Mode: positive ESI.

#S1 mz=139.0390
MAJOR (30-100%) at m/z 95.0486 [C6H7O+ loss of CO2],121.0279 [C7H5O2+ loss of H2O].
MODERATE (5-30%) at m/z 105.0443,111.0435 [C6H7O2+ loss of CO],121.0390.
-> Ion C7H7O3+, likely [M+H]+ of C7H6O3; structure open. Likely class: Benzene and substituted derivatives. Confidence 1.00. Elutes at 12.0 min.
Chance of each structure for C7H6O3 [M+H]+: 0.23 4-Hydroxybenzoic acid, O=C(O)c1ccc(O)cc1; 0.12 3-hydroxybenzoic acid, O=C(O)c1cccc(O)c1; 0.03 Salicylic acid, O=C(O)c1ccccc1O; 0.62 other

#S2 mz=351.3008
MAJOR (30-100%) at m/z 123.1163 [C9H15+],278.2111 [C17H28NO2+ loss of C4H11N].
MODERATE (5-30%) at m/z 212.1639 [C12H22NO2+],351.3009 [precursor].
-> Ion C21H39N2O2+, likely [M+H]+ of C21H38N2O2; structure open. Confidence 0.94. Elutes at 12.1 min.
Chance of each structure for C21H38N2O2 [M+H]+: 0.23 CCCCCCCCC1CC(=O)N(C2CC(C)(C)NC(C)(C)C2)C1=O; 0.05 CCC1C(=O)N(C2CC(C)(C)NC(C)(C)C2)C(=O)C1C(C)(CC)CC; 0.04 CCC(C)(C)CC1C(=O)N(C2CC(C)(C)NC(C)(C)C2)C(=O)C1(C)C; 0.68 other

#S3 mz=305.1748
MAJOR (30-100%) at m/z 175.0749 [C11H11O2+].
MODERATE (5-30%) at m/z 135.0799 [C9H11O+],135.9580,137.8792,162.8630,191.1058 [C12H15O2+],226.1012.
-> The ion is C18H25O4+. Confidence 0.95. Elutes at 12.2 min.
Chance of each structure for C18H24O4 [M+H]+: 0.11 2-Hydroxyestriol, CC12CCC3c4cc(O)c(O)cc4CCC3C1CC(O)C2O; 0.89 other

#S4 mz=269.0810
MAJOR (30-100%) at m/z 269.0804 [precursor].
MODERATE (5-30%) at m/z 226.0618 [C14H10O3+•],254.0570 [C15H10O4+•].
MINOR (0-5%) at m/z 94.0420,163.1298.
-> Ion C16H13O4+, likely [M+H]+ of C16H12O4; structure open. Likely class: Flavonoids. Confidence 0.91. Elutes at 12.2 min.
Chance of each structure for C16H12O4 [M+H]+: 0.27 Tectochrysin, COc1cc(O)c2c(=O)cc(-c3ccccc3)oc2c1; 0.04 Trigraecum, COc1cc2c(=O)cc(-c3ccccc3)oc2cc1O; 0.69 other

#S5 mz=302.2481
MAJOR (30-100%) at m/z 204.1745 [C14H22N+ loss of C6H10O],302.2476 [precursor].
MODERATE (5-30%) at m/z 230.1898 [C16H24N+ loss of C4H8O],232.2057 [C16H26N+ loss of C4H6O].
-> The ion is C20H32NO+. Confidence 1.00. Elutes at 12.5 min.

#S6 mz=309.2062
MAJOR (30-100%) at m/z 111.0435 [C6H7O2+].
MODERATE (5-30%) at m/z 83.0486 [C5H7O+],93.0693 [C7H9+],95.0487 [C6H7O+],95.0850 [C7H11+],97.0643 [C6H9O+],99.0436 [C5H7O2+],107.0485 [C7H7O+],107.0848 [C8H11+],109.1007 [C8H13+],119.0850 [C9H11+],137.0955 [C9H13O+],161.0956 [C11H13O+],273.1848.
MINOR (0-5%) at m/z 133.1007 [C10H13+],149.0959 [C10H13O+],175.1110 [C12H15O+].
-> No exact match. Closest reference: FA 18:3;O2 ([M+H-H2O]+ 293.2111), shifted by +15.9949 (+O). Ion formula C18H29O4+. The formula is firmer than the structure. Elutes at 12.5 min.

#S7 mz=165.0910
MAJOR (30-100%) at m/z 105.0694 [C8H9+ loss of C2H4O2],119.0850 [C9H11+ loss of CH2O2],121.1007 [C9H13+ loss of CO2].
MODERATE (5-30%) at m/z 91.0537 [C7H7+ loss of C3H6O2],93.0694,95.0487 [C6H7O+ loss of C4H6O],103.0537 [C8H7+ loss of C2H6O2],106.0772,123.0799,133.0757,147.0801.
MINOR (0-5%) at m/z 105.0441.
-> Level 3: related to the [M+H]+ ion of 6-Methylcoumarin, Cc1ccc2oc(=O)ccc2c1, with +H4 (+4.0313 Da). So [M+H]+ of C10H12O2. Probably four more hydrogens; the site is not known. The formula is firmer than the structure. Elutes at 12.6 min.

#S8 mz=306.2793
MAJOR (30-100%) at m/z 306.2787 [precursor].
MODERATE (5-30%) at m/z 98.0595 [C5H8NO+].
MINOR (0-5%) at m/z 81.0694 [C6H9+],95.0849 [C7H11+],109.1007 [C8H13+],112.0754 [C6H10NO+],180.2150,196.1689 [C12H22NO+],208.1691 [C13H22NO+ loss of C7H14],219.1735 [C15H23O+ loss of C5H13N],236.1998 [C15H26NO+ loss of C5H10],272.8574.
-> Ion C20H36NO+, likely [M+H]+ of C20H35NO; structure open. Confidence 0.94. Elutes at 12.6 min.

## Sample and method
Sample origin: Sorghum bicolor
Mass spectrometer: Orbitrap Fusion
Run details: strain: accession PI56; method: HSS T3 reversed-phase LC, positive ESI, Orbitrap Fusion; material: root
Study: Sorghum Root Metabolomics
Repository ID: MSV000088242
